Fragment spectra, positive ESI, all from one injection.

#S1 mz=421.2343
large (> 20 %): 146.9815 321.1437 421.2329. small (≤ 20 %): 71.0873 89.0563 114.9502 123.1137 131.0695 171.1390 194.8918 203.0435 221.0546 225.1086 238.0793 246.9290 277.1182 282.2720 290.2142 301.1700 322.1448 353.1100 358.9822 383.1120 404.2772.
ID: Tentative: Tri(butoxyethyl)phosphate (C18H39O7P, [M+Na]+), CCCCOCCOP(=O)(OCCOCCCC)OCCOCCCC, or a close isomer. Compound class: Organic phosphoric acids and derivatives. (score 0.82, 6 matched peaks). It comes off at 16.1 min.
Peaks:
- 421.2329 C18H39NaO7P+ precursor
- 321.1437 C12H27NaO6P+
- 221.0546 C6H15NaO5P+
- 203.0435 C6H13NaO4P+
- 146.9815 C2H5NaO4P+

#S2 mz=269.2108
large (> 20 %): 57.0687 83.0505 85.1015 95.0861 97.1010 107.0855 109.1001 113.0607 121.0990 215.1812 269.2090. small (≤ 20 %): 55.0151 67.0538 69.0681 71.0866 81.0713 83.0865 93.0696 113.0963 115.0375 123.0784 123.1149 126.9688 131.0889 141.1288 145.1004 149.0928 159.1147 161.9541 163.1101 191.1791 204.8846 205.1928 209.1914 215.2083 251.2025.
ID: Ion formula C16H29O3+; adduct and structure open. It comes off at 16.2 min.
Peaks:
- 269.2090 C16H29O3+ precursor
- 205.1928 C15H25+ loss of CH2O2 + H2O
- 191.1791 C14H23+ loss of C2H6O3
- 145.1004 C11H13+
- 115.0375 C5H7O3+
- 113.0963 C7H13O+
- 113.0607 C6H9O2+
- 109.1001 C8H13+
- 107.0855 C8H11+
- 97.1010 C7H13+
- 95.0861 C7H11+
- 93.0696 C7H9+
- 85.1015 C6H13+
- 83.0865 C6H11+
- 71.0866 C5H11+
- 67.0538 C5H7+
- 57.0687 C4H9+

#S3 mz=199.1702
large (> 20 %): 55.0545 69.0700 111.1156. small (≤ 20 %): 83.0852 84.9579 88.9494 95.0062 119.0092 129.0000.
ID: Ion formula C12H23O2+; adduct and structure open. It comes off at 16.3 min.
Peaks:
- 111.1156 C8H15+ loss of C4H8O2
- 83.0852 C6H11+
- 69.0700 C5H9+
- 55.0545 C4H7+
Candidates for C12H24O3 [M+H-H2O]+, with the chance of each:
- CC(C)C(=O)OCC(C)(C)C(O)C(C)C: 0.16
- none of these: 0.84

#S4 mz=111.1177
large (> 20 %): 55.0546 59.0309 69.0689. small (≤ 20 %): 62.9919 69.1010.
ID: Ion formula C8H15+; adduct and structure open. It comes off at 16.4 min.
Peaks:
- 69.0689 C5H9+ loss of C3H6
- 55.0546 C4H7+ loss of C4H8

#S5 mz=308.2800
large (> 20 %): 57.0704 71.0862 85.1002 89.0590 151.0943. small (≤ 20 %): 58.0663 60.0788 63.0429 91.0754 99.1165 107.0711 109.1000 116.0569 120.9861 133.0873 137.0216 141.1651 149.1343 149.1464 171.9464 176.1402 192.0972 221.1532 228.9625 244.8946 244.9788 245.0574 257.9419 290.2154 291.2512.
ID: C16H38NO4+; most likely C16H34O4 as [M+NH4]+. No structure assigned. It comes off at 16.5 min.
Peaks:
- 107.0711 C4H11O3+
- 85.1002 C6H13+
- 71.0862 C5H11+
- 63.0429 C2H7O2+
- 57.0704 C4H9+
Candidates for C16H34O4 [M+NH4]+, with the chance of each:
- 2-[2-(2-decoxyethoxy)ethoxy]ethanol, CCCCCCCCCCOCCOCCOCCO: 0.48
- none of these: 0.52

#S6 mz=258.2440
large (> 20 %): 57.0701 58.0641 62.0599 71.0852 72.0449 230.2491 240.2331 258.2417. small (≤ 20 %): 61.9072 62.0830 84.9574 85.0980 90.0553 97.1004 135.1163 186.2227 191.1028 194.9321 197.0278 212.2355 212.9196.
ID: C15H32NO2+; most likely C15H31NO2 as [M+H]+. No structure assigned. It comes off at 16.5 min.
Peaks:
- 258.2417 C15H32NO2+ precursor
- 240.2331 C15H30NO+ loss of H2O
- 230.2491 C14H32NO+ loss of CO
- 212.2355 C14H30N+ loss of CH2O2
- 135.1163 C10H15+
- 72.0449 C3H6NO+
- 71.0852 C5H11+
- 62.0599 C2H8NO+
- 58.0641 C3H8N+
- 57.0701 C4H9+
Candidates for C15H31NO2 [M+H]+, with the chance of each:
- CCCCCCCCCCCCN(C=O)CCO (in silico): 0.20
- none of these: 0.80

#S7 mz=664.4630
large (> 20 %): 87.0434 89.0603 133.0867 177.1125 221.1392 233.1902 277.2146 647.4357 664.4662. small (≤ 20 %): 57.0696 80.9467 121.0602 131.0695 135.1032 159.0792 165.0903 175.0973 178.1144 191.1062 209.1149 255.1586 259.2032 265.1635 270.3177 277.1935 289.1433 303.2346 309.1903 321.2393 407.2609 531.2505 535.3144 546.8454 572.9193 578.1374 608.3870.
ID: C34H66NO11+; most likely C34H62O11 as [M+NH4]+. No structure assigned. It comes off at 16.6 min.
Peaks:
- 664.4662 C34H66NO11+ precursor
- 647.4357 C34H63O11+ loss of NH3
- 535.3144 C26H47O11+
- 407.2609 C20H39O8+
- 321.2393 C20H33O3+
- 309.1903 C14H29O7+
- 289.1433 C17H21O4+
- 277.2146 C18H29O2+
- 277.1935 C21H25+
- 265.1635 C12H25O6+
- 259.2032 C18H27O+
- 255.1586 C14H23O4+
- 233.1902 C16H25O+
- 221.1392 C10H21O5+
- 209.1149 C12H17O3+
- 191.1062 C12H15O2+
- 177.1125 C8H17O4+
- 175.0973 C8H15O4+
- 165.0903 C10H13O2+
- 159.0792 C11H11O+
- 133.0867 C6H13O3+
- 131.0695 C6H11O3+
- 89.0603 C4H9O2+
- 87.0434 C4H7O2+
- 57.0696 C4H9+
Candidates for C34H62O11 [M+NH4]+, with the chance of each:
- Oxtoxynol-10, CC(C)(C)CC(C)(C)c1ccc(OCCOCCOCCOCCOCCOCCOCCOCCOCCOCCO)cc1: 0.48
- CCCCCCCCc1ccc(OCCOCCOCCOCCOCCOCCOCCOCCOCCOCCO)cc1: 0.10
- none of these: 0.42

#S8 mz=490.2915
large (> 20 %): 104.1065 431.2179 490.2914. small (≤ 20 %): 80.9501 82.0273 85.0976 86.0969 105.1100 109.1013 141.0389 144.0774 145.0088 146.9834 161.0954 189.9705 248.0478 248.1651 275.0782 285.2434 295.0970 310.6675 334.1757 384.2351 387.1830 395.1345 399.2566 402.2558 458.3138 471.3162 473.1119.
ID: Level 3: C22H46NO7P | [M+Na]+ | LPC 14:0 or isomer. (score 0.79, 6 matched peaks). It comes off at 16.7 min.
Peaks:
- 490.2914 C22H46NNaO7P+ precursor
- 431.2179 C19H37NaO7P+ loss of C3H9N
- 285.2434 C17H33O3+
- 146.9834 C4H4O4P+
- 104.1065 C5H14NO+
- 86.0969 C5H12N+

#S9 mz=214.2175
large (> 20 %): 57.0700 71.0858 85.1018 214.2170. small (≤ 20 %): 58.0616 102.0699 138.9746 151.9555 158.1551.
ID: Ion formula C13H28NO+; adduct and structure open. It comes off at 16.7 min.
Peaks:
- 214.2170 C13H28NO+ precursor
- 85.1018 C6H13+
- 71.0858 C5H11+
- 57.0700 C4H9+

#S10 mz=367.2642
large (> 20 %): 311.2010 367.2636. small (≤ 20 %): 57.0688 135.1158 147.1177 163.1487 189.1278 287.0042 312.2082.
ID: Ion formula probably C25H35O2+. It comes off at 17.2 min.
Peaks:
- 367.2636 C25H35O2+ precursor
- 311.2010 C21H27O2+ loss of C4H8
- 189.1278 C13H17O+
- 147.1177 C11H15+
- 135.1158 C10H15+

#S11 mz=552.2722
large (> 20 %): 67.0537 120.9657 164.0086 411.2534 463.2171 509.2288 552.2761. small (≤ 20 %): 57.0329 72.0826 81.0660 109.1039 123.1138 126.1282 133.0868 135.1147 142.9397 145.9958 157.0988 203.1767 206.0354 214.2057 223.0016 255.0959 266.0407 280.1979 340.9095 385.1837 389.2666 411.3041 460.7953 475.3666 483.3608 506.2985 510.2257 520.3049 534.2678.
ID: C26H44NNaO8P+; most likely C26H44NO8P as [M+Na]+. No structure assigned. Class: Glycerophospholipids. It comes off at 17.2 min.
Peaks:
- 510.2257 C23H38NNaO8P+ loss of C3H6
- 509.2288 C24H39NaO8P+ loss of C2H5N
- 164.0086 C2H8NNaO4P+
- 133.0868 C6H13O3+
- 126.1282 C8H16N+
- 67.0537 C5H7+
- 57.0329 C3H5O+
Candidates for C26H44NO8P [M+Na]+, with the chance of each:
- CCCCCC=CCC=CCC=CCC=CCCCC(=O)OC(COC=O)COP(=O)(O)OCCN (in silico): 0.14
- CCCCCC=CCC=CCC=CCC=CCCCC(=O)OCC(COP(=O)(O)OCCN)OC=O (in silico): 0.06
- none of these: 0.80

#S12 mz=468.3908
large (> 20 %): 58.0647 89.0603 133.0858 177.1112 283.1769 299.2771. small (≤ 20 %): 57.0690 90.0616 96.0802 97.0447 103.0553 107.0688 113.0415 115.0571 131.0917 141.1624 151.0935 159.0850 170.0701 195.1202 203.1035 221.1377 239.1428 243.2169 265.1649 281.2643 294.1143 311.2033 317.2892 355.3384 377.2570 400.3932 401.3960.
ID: Ion formula C24H54NO7+; adduct and structure open. Class: Organooxygen compounds. It comes off at 17.2 min.
Peaks:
- 283.1769 C12H27O7+
- 107.0688 C4H11O3+
- 57.0690 C4H9+

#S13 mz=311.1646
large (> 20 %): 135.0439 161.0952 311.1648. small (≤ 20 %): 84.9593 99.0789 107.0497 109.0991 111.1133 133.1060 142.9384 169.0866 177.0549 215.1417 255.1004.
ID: Level 2: Avobenzone | C20H22O3 | [M+H]+ | COc1ccc(C(=O)CC(=O)c2ccc(C(C)(C)C)cc2)cc1. Belongs to Phenylpropanoids and polyketides / Linear 1,3-diarylpropanoids. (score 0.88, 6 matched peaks). It comes off at 17.4 min.
Peaks:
- 311.1648 C20H23O3+ precursor
- 255.1004 C16H15O3+ (*c1ccc(C(=O)CC(=O)c2ccc(OC)cc2)cc1)
- 177.0549 C10H9O3+ (*C(=O)CC(=O)c1ccc(OC)cc1)
- 161.0952 C11H13O+ (*C(=O)c1ccc(C(C)(C)C)cc1)
- 135.0439 C8H7O2+ methylenedioxybenzyl or methoxybenzoyl

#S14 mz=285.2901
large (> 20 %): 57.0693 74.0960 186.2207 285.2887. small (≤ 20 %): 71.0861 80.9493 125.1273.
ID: C17H37N2O+; most likely C17H36N2O as [M+H]+. No structure assigned. Class: Organic carbonic acids and derivatives. It comes off at 17.5 min.
Peaks:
- 285.2887 C17H37N2O+ precursor
- 186.2207 C12H28N+ loss of C5H9NO
- 74.0960 C4H12N+
- 71.0861 C5H11+
- 57.0693 C4H9+
Candidates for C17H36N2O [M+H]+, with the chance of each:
- 1-butyl-3-dodecylurea, CCCCCCCCCCCCNC(=O)NCCCC: 0.19
- none of these: 0.81

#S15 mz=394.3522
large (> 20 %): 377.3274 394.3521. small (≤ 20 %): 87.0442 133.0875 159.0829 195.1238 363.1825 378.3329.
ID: C21H48NO5+; most likely C21H44O5 as [M+NH4]+. No structure assigned. Class: Organooxygen compounds. It comes off at 17.6 min.
Peaks:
- 394.3521 C21H48NO5+ precursor
- 377.3274 C21H45O5+ loss of NH3
- 195.1238 C8H19O5+
Candidates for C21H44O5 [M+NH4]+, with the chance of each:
- 2-[2-[2-(2-tridecoxyethoxy)ethoxy]ethoxy]ethanol, CCCCCCCCCCCCCOCCOCCOCCOCCO: 0.25
- 2-[2-[2-[2-(11-methyldodecoxy)ethoxy]ethoxy]ethoxy]ethanol, CC(C)CCCCCCCCCCOCCOCCOCCOCCO: 0.03
- none of these: 0.72

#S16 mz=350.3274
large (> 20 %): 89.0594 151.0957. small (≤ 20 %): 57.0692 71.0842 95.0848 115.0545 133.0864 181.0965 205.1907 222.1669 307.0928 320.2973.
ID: C19H44NO4+; most likely C19H40O4 as [M+NH4]+. No structure assigned. It comes off at 17.6 min.
Peaks:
- 151.0957 C6H15O4+
- 71.0842 C5H11+
- 57.0692 C4H9+
Candidates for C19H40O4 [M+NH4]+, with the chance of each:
- 2-[2-(2-tridecoxyethoxy)ethoxy]ethanol, CCCCCCCCCCCCCOCCOCCOCCO: 0.50
- 2-[2-(2-tridecan-2-yloxyethoxy)ethoxy]ethanol, CCCCCCCCCCCC(C)OCCOCCOCCO: 0.09
- none of these: 0.41

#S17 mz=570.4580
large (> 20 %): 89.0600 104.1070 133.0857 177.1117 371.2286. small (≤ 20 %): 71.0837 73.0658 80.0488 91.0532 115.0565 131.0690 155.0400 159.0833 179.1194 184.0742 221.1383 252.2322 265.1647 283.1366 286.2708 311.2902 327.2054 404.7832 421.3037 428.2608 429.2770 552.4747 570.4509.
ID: Ion formula C29H64NO9+; adduct and structure open. Class: Organooxygen compounds. It comes off at 17.6 min.
Peaks:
- 570.4509 C29H64NO9+ precursor
- 371.2286 C16H35O9+
- 221.1383 C10H21O5+
- 177.1117 C8H17O4+
- 133.0857 C6H13O3+
- 131.0690 C6H11O3+
- 89.0600 C4H9O2+
- 73.0658 C4H9O+

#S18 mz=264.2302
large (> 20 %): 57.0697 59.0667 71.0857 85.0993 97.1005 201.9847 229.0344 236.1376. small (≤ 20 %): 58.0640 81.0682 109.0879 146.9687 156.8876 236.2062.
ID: C15H31NNaO+; most likely C15H31NO as [M+Na]+. No structure assigned. Another ion of the same compound would help confirm this. It comes off at 17.7 min.
Peaks:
- 97.1005 C7H13+
- 71.0857 C5H11+
- 58.0640 C3H8N+
- 57.0697 C4H9+

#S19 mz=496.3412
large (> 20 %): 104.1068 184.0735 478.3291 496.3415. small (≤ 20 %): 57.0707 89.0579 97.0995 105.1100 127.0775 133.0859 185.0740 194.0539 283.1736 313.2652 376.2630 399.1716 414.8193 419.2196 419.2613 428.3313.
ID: LPC 16:0, C24H50NO7P, [M+H]+; lysophosphatidylcholine by its class-specific fragments. It comes off at 17.9 min.
Peaks:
- 496.3415 C24H51NO7P+ precursor
- 478.3291 C24H49NO6P+ loss of H2O
- 376.2630 C19H39NO4P+
- 184.0735 C5H15NO4P+
- 104.1068 C5H14NO+
- 97.0995 C7H13+
- 57.0707 C4H9+

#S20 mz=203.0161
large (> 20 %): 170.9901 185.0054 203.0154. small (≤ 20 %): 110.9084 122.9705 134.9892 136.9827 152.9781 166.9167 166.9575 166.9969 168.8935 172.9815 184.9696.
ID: C5H8NaO7+; most likely C5H8O7 as [M+Na]+. No structure assigned. It comes off at 20.7 min.
Peaks:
- 203.0154 C5H8NaO7+ precursor
- 185.0054 C5H6NaO6+ loss of H2O
- 170.9901 C4H4NaO6+ loss of CH4O
Candidates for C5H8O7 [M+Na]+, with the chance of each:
- COC(O)(C(=O)O)C(O)C(=O)O (in silico): 0.13
- COC(=O)C(O)C(O)(O)C(=O)O (in silico): 0.06
- none of these: 0.81

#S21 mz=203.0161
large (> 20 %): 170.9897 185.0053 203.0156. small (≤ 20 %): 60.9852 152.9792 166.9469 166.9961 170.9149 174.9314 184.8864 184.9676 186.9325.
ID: C5H8NaO7+; most likely C5H8O7 as [M+Na]+. No structure assigned. It comes off at 21.2 min.
Peaks:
- 203.0156 C5H8NaO7+ precursor
- 185.0053 C5H6NaO6+ loss of H2O
- 170.9897 C4H4NaO6+ loss of CH4O
Candidates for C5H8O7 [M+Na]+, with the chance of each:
- COC(O)(C(=O)O)C(O)C(=O)O (in silico): 0.13
- COC(=O)C(O)C(O)(O)C(=O)O (in silico): 0.06
- none of these: 0.81

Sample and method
Instrument: 6545 Q-TOF LC/MS
Run type: pooled QC
Data set: Metadata upload MSV000089900 -GNPS - Untargeted metabolomics of mice BALF (treatment of ARDS with engineered EVs) (POSITIVE mode)
Tags: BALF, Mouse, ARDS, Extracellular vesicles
